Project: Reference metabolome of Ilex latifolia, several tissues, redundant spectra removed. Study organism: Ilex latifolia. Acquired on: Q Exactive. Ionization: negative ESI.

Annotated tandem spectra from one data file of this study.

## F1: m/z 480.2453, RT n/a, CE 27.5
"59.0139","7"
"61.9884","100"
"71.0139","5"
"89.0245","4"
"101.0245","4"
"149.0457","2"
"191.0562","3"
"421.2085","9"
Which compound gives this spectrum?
Level 4: C21H38NO11-.
Peak formulas, by exact mass: 59.0139 = C2H3O2-; 71.0139 = C3H3O2-; 89.0245 = C3H5O3-; 421.2085 = C19H33O10-

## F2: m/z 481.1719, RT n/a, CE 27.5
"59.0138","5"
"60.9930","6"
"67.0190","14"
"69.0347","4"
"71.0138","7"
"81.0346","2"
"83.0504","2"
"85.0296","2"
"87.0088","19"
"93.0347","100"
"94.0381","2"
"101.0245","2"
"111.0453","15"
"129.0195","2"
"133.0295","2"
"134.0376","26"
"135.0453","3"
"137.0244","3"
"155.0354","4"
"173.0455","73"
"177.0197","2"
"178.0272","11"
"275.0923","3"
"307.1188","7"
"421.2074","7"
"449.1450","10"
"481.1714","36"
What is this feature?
Likely formula C23H30O11 ([M-H]-, ion C23H29O11-). Class: Organooxygen compounds.
Peak formulas, by exact mass: 59.0138 = C2H3O2-; 60.9930 = CHO3-; 67.0190 = C4H3O-; 71.0138 = C3H3O2-; 87.0088 = C3H3O3-; 93.0347 = C6H5O-; 111.0453 = C6H7O2-; 134.0376 = C8H6O2-•; 173.0455 = C7H9O5-; 178.0272 = C9H6O4-•; 307.1188 = C16H19O6-; 449.1450 = C22H25O10-; 481.1714 = precursor

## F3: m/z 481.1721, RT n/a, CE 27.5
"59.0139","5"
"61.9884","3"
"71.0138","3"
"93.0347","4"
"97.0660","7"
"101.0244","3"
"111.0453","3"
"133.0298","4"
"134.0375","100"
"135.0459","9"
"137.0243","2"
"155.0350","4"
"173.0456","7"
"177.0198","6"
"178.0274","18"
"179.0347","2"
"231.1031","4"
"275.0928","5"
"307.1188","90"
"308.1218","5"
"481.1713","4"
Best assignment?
Likely formula C23H30O11 ([M-H]-, ion C23H29O11-).
Peak formulas, by exact mass: 59.0139 = C2H3O2-; 97.0660 = C6H9O-; 133.0298 = C8H5O2-; 134.0375 = C8H6O2-•; 135.0459 = C8H7O2-; 173.0456 = C7H9O5-; 177.0198 = C9H5O4-; 178.0274 = C9H6O4-•; 275.0928 = C15H15O5-; 307.1188 = C16H19O6-; 481.1713 = precursor

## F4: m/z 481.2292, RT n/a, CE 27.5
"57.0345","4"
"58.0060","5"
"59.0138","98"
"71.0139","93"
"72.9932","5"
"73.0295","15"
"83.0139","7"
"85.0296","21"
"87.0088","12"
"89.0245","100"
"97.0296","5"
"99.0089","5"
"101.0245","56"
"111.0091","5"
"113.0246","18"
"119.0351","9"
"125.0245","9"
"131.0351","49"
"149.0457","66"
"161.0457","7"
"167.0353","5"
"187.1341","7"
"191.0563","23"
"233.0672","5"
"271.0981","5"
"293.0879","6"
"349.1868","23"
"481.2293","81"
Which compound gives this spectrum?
Ion formula C21H37O12-; adduct and structure open.
Peak formulas, by exact mass: 57.0345 = C3H5O-; 59.0138 = C2H3O2-; 71.0139 = C3H3O2-; 72.9932 = C2HO3-; 73.0295 = C3H5O2-; 83.0139 = C4H3O2-; 85.0296 = C4H5O2-; 87.0088 = C3H3O3-; 89.0245 = C3H5O3-; 97.0296 = C5H5O2-; 99.0089 = C4H3O3-; 101.0245 = C4H5O3-; 111.0091 = C5H3O3-; 113.0246 = C5H5O3-; 119.0351 = C4H7O4-; 125.0245 = C6H5O3-; 131.0351 = C5H7O4-; 149.0457 = C5H9O5-; 161.0457 = C6H9O5-; 167.0353 = C8H7O4-; 187.1341 = C10H19O3-; 191.0563 = C7H11O6-; 233.0672 = C9H13O7-; 293.0879 = C11H17O9-; 349.1868 = C16H29O8-; 481.2293 = precursor

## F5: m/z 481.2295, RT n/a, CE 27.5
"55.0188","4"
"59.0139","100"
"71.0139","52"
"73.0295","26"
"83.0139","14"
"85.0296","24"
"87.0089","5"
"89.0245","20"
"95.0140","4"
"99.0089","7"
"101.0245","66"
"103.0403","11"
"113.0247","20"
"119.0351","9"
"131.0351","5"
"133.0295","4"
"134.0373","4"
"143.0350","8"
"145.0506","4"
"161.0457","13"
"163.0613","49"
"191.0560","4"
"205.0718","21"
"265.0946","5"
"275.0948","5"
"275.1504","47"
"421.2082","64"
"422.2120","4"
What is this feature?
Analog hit: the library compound | CC12CCC(C(OC3OC(COC4OCC(O)(CO)C4O)C(O)C(O)C3O)C1)C(C)(C)O2 | [M+HCOO]- | delta -27.9949 | -CO. Formula C20H36O10, [M+HCOO]-. The formula is firmer than the structure.
Peak formulas, by exact mass: 55.0188 = C3H3O-; 59.0139 = C2H3O2-; 71.0139 = C3H3O2-; 73.0295 = C3H5O2-; 83.0139 = C4H3O2-; 85.0296 = C4H5O2-; 87.0089 = C3H3O3-; 89.0245 = C3H5O3-; 95.0140 = C5H3O2-; 99.0089 = C4H3O3-; 101.0245 = C4H5O3-; 103.0403 = C4H7O3-; 113.0247 = C5H5O3-; 119.0351 = C4H7O4-; 131.0351 = C5H7O4-; 143.0350 = C6H7O4-; 161.0457 = C6H9O5-; 163.0613 = C6H11O5-; 191.0560 = C7H11O6-

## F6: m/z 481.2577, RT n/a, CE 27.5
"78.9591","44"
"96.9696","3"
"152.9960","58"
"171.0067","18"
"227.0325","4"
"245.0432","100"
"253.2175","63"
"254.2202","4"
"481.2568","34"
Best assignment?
LPG 16:1, C22H43O9P, [M-H]-; lysophosphatidylglycerol by its class-specific fragments. Double-bond position and branching are not determined.
Peak formulas, by exact mass: 78.9591 = O3P-; 152.9960 = C3H6O5P-; 171.0067 = C3H8O6P-; 227.0325 = C6H12O7P-; 245.0432 = C6H14O8P-; 253.2175 = C16H29O2-; 481.2568 = precursor

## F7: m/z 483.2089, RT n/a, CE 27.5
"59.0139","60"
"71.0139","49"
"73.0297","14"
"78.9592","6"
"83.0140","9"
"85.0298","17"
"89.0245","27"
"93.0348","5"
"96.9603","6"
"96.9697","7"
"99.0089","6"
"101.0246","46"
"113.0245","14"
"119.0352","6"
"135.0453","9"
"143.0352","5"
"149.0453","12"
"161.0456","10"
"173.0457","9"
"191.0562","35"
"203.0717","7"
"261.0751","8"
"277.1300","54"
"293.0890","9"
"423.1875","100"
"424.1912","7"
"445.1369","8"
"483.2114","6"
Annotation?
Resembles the [M+HCOO]- spectrum of a known compound (CC(=CCOC1OC(COC2OCC(O)(CO)C2O)C(O)C(O)C1O)C(C)(C)O, m/z 469.1927); the precursor differs by +CH2. Ion C20H35O13-, neutral C19H34O11. Treat the relationship as a lead only.
Peak formulas, by exact mass: 59.0139 = C2H3O2-; 71.0139 = C3H3O2-; 73.0297 = C3H5O2-; 83.0140 = C4H3O2-; 85.0298 = C4H5O2-; 89.0245 = C3H5O3-; 99.0089 = C4H3O3-; 101.0246 = C4H5O3-; 113.0245 = C5H5O3-; 119.0352 = C4H7O4-; 143.0352 = C6H7O4-; 149.0453 = C5H9O5-; 161.0456 = C6H9O5-; 191.0562 = C7H11O6-; 293.0890 = C11H17O9-; 423.1875 = C18H31O11-; 483.2114 = precursor

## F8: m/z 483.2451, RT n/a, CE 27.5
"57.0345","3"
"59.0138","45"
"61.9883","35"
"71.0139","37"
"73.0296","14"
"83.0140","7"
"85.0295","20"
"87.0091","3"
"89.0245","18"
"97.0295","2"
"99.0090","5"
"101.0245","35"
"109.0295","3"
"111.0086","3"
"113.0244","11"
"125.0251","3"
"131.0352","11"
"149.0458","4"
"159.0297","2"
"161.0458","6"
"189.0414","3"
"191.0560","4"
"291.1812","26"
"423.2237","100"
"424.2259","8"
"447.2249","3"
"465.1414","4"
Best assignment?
Ion formula C21H39O12-; adduct and structure open. Class: Fatty Acyls.
Peak formulas, by exact mass: 59.0138 = C2H3O2-; 71.0139 = C3H3O2-; 73.0296 = C3H5O2-; 83.0140 = C4H3O2-; 85.0295 = C4H5O2-; 89.0245 = C3H5O3-; 99.0090 = C4H3O3-; 101.0245 = C4H5O3-; 113.0244 = C5H5O3-; 131.0352 = C5H7O4-; 149.0458 = C5H9O5-; 161.0458 = C6H9O5-; 191.0560 = C7H11O6-; 291.1812 = C14H27O6-; 423.2237 = C19H35O10-

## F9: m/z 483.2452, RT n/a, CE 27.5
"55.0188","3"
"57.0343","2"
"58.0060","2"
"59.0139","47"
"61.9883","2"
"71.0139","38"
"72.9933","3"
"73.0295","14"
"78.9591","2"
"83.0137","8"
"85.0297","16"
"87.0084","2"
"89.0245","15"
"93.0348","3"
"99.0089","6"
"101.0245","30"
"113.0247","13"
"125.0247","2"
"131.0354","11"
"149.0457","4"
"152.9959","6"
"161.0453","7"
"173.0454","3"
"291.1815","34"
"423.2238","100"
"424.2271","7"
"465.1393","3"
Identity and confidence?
Level 3: related to the [M+HCOO]- ion of 2-octoxy-6-[[(2S,3R,4S,5R)-3,4,5-trihydroxyoxan-2-yl]oxymethyl]oxane-3,4,5-triol, CCCCCCCCOC1OC(COC2OCC(O)C(O)C2O)C(O)C(O)C1O, with +CH2 (+14.0157 Da). Formula C20H38O10, [M+HCOO]-. Likely change: one more CH2 (methylated form or homolog). The formula is firmer than the structure.
Peak formulas, by exact mass: 55.0188 = C3H3O-; 57.0343 = C3H5O-; 59.0139 = C2H3O2-; 71.0139 = C3H3O2-; 72.9933 = C2HO3-; 73.0295 = C3H5O2-; 83.0137 = C4H3O2-; 85.0297 = C4H5O2-; 87.0084 = C3H3O3-; 89.0245 = C3H5O3-; 93.0348 = C6H5O-; 99.0089 = C4H3O3-; 101.0245 = C4H5O3-; 113.0247 = C5H5O3-; 125.0247 = C6H5O3-; 131.0354 = C5H7O4-; 149.0457 = C5H9O5-; 161.0453 = C6H9O5-; 173.0454 = C7H9O5-; 291.1815 = C14H27O6-; 423.2238 = C19H35O10-

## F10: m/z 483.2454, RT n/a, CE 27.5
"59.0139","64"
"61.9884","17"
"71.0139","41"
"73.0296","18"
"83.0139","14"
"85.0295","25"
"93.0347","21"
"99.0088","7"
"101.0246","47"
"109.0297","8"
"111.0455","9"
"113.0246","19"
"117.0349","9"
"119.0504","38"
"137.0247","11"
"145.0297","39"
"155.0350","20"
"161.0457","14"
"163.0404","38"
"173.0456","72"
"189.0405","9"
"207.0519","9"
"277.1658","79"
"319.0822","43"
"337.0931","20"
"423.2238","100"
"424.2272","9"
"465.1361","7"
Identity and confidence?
Ion formula C21H39O12-; adduct and structure open. Class: Fatty Acyls.
Peak formulas, by exact mass: 59.0139 = C2H3O2-; 71.0139 = C3H3O2-; 73.0296 = C3H5O2-; 83.0139 = C4H3O2-; 85.0295 = C4H5O2-; 93.0347 = C6H5O-; 99.0088 = C4H3O3-; 101.0246 = C4H5O3-; 109.0297 = C6H5O2-; 111.0455 = C6H7O2-; 113.0246 = C5H5O3-; 117.0349 = C8H5O-; 119.0504 = C8H7O-; 137.0247 = C7H5O3-; 145.0297 = C9H5O2-; 155.0350 = C7H7O4-; 161.0457 = C6H9O5-; 163.0404 = C9H7O3-; 173.0456 = C7H9O5-; 189.0405 = C7H9O6-; 207.0519 = C7H11O7-; 277.1658 = C13H25O6-; 423.2238 = C19H35O10-

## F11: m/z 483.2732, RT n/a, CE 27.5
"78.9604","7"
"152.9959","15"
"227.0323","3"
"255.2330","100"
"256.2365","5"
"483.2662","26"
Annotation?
LPG 16:0, C22H45O9P, [M-H]-; lysophosphatidylglycerol by its class-specific fragments.
Peak formulas, by exact mass: 152.9959 = C3H6O5P-; 255.2330 = C16H31O2-

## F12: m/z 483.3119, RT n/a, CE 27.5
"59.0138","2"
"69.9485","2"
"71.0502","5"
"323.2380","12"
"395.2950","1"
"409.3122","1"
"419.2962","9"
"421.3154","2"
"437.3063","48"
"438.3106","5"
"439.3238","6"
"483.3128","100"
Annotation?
Best ion formula, uncertain: C30H43O5-.
Peak formulas, by exact mass: 71.0502 = C4H7O-; 323.2380 = C23H31O-; 419.2962 = C29H39O2-; 437.3063 = C29H41O3-; 439.3238 = C29H43O3-; 483.3128 = precursor

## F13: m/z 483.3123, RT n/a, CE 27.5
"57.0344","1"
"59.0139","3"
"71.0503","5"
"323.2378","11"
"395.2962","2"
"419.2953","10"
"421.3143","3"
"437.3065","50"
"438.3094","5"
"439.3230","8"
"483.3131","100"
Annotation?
Best ion formula, uncertain: C30H43O5-.
Peak formulas, by exact mass: 59.0139 = C2H3O2-; 71.0503 = C4H7O-; 323.2378 = C23H31O-; 419.2953 = C29H39O2-; 437.3065 = C29H41O3-; 439.3230 = C29H43O3-; 483.3131 = precursor

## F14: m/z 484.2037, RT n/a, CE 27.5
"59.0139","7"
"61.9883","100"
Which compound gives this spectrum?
Precursor ion composition C19H34NO13-; no structure assigned.
Peak formulas, by exact mass: 59.0139 = C2H3O2-

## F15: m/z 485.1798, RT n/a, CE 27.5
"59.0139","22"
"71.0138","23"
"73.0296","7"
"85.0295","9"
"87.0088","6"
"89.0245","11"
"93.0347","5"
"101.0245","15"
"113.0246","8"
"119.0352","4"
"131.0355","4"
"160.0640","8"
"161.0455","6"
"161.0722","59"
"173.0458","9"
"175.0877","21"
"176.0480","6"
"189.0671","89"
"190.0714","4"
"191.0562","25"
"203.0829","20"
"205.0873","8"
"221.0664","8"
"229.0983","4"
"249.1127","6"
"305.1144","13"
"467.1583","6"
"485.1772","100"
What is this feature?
Likely formula C21H30N2O11 ([M-H]-, ion C21H29N2O11-).
Peak formulas, by exact mass: 59.0139 = C2H3O2-; 71.0138 = C3H3O2-; 73.0296 = C3H5O2-; 85.0295 = C4H5O2-; 87.0088 = C3H3O3-; 89.0245 = C3H5O3-; 93.0347 = C6H5O-; 101.0245 = C4H5O3-; 113.0246 = C5H5O3-; 119.0352 = C4H7O4-; 131.0355 = C5H7O4-; 161.0455 = C6H9O5-; 161.0722 = C9H9N2O-; 173.0458 = C7H9O5-; 175.0877 = C10H11N2O-; 189.0671 = C10H9N2O2-; 191.0562 = C7H11O6-; 203.0829 = C11H11N2O2-; 205.0873 = C12H13O3-; 221.0664 = C8H13O7-; 305.1144 = C15H17N2O5-; 485.1772 = precursor

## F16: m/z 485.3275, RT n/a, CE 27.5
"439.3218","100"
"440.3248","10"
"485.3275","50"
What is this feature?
Ion formula C30H45O5-; adduct and structure open. Class: Prenol lipids.
Peak formulas, by exact mass: 439.3218 = C29H43O3-; 485.3275 = precursor

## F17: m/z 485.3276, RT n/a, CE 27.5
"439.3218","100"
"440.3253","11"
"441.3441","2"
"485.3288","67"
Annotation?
Ion formula C30H45O5-; adduct and structure open. Class: Prenol lipids.
Peak formulas, by exact mass: 439.3218 = C29H43O3-; 485.3288 = precursor

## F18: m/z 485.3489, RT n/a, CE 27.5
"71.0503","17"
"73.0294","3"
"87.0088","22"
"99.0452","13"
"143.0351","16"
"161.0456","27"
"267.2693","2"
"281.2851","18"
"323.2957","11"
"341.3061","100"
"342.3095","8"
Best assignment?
Formula only (level 4): ion C27H49O7-; adduct uncertain.
Peak formulas, by exact mass: 71.0503 = C4H7O-; 87.0088 = C3H3O3-; 99.0452 = C5H7O2-; 143.0351 = C6H7O4-; 161.0456 = C6H9O5-; 281.2851 = C19H37O-; 323.2957 = C21H39O2-; 341.3061 = C21H41O3-

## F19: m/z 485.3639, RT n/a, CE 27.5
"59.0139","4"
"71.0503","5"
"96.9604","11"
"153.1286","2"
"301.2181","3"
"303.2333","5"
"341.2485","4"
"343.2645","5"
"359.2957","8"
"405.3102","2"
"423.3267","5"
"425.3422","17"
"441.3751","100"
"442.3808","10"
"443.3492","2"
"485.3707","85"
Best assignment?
Unknown.

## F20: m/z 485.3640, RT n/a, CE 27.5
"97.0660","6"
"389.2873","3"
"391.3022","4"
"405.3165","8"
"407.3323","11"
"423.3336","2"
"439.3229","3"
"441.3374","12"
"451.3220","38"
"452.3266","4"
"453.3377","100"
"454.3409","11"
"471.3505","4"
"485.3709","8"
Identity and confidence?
Likely formula C31H50O4 ([M-H]-, ion C31H49O4-). Class: Prenol lipids.
Peak formulas, by exact mass: 97.0660 = C6H9O-; 391.3022 = C28H39O-; 405.3165 = C29H41O-; 407.3323 = C29H43O-; 441.3374 = C29H45O3-; 451.3220 = C30H43O3-; 453.3377 = C30H45O3-
